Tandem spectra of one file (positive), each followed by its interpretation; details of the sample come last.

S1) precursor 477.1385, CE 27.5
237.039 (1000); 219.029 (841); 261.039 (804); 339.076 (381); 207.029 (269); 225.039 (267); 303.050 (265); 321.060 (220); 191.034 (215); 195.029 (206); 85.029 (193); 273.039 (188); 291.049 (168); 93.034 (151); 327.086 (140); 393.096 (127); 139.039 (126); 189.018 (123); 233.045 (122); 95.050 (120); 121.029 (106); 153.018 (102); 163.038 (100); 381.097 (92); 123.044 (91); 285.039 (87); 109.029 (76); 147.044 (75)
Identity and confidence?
C23H25O11+; most likely C23H24O11 as [M+H]+. No structure assigned.

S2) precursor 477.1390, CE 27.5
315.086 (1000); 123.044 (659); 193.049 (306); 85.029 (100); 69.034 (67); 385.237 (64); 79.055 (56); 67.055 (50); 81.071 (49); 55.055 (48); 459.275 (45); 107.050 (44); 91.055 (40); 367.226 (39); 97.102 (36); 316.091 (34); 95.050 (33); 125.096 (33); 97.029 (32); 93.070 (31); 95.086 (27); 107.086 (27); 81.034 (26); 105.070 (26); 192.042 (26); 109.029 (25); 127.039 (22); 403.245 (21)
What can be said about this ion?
C23H25O11+; most likely C23H24O11 as [M+H]+. No structure assigned.

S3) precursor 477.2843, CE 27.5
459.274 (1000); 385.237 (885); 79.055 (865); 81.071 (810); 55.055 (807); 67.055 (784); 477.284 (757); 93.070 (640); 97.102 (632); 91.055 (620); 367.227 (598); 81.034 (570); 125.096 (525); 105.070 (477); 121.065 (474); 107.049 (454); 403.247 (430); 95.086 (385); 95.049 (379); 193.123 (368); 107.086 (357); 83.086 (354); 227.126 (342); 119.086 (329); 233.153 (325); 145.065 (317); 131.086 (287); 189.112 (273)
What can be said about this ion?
The ion is C27H41O7+.

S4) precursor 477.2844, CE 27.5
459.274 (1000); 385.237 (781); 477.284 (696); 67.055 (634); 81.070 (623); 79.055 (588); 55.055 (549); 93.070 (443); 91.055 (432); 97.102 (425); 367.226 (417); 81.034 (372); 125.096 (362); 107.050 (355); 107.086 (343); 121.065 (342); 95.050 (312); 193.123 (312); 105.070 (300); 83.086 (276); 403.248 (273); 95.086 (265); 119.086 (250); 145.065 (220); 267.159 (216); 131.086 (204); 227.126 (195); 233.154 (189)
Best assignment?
The ion is C27H41O7+.

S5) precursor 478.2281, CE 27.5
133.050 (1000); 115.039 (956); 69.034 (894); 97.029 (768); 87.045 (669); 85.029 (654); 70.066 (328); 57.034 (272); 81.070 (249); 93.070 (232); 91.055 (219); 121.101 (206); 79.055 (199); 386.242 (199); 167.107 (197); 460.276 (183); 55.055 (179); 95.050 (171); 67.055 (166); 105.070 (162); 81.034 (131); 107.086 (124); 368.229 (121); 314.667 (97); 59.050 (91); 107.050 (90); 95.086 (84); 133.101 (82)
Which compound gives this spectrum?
The ion is C21H36NO11+.

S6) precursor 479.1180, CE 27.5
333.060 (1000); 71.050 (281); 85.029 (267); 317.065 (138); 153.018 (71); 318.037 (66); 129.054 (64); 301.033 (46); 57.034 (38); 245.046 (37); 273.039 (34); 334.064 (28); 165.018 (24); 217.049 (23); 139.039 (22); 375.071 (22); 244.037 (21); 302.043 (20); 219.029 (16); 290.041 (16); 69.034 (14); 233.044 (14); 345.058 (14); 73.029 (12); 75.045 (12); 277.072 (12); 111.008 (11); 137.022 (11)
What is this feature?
The ion is C22H23O12+.

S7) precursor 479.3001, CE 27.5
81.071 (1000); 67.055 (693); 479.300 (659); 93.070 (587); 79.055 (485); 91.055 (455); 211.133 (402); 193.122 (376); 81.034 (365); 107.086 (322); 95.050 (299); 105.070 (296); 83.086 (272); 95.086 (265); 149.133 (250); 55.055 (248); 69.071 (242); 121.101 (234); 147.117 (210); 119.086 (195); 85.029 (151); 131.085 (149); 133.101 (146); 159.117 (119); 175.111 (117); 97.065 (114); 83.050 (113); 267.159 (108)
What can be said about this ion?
The ion is C27H43O7+.

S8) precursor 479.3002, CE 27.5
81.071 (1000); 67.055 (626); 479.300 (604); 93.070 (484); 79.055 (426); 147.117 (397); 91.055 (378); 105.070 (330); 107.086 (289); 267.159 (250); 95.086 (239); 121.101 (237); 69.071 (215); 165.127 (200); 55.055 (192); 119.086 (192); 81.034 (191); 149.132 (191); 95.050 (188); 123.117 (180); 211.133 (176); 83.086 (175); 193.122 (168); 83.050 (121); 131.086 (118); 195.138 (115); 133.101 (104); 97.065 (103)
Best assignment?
The ion is C27H43O7+.

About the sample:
Source given for the study: Morella rubra
Acquired on: Q Exactive
Data set: Reference metabolome of Morella rubra, several tissues, redundant spectra removed
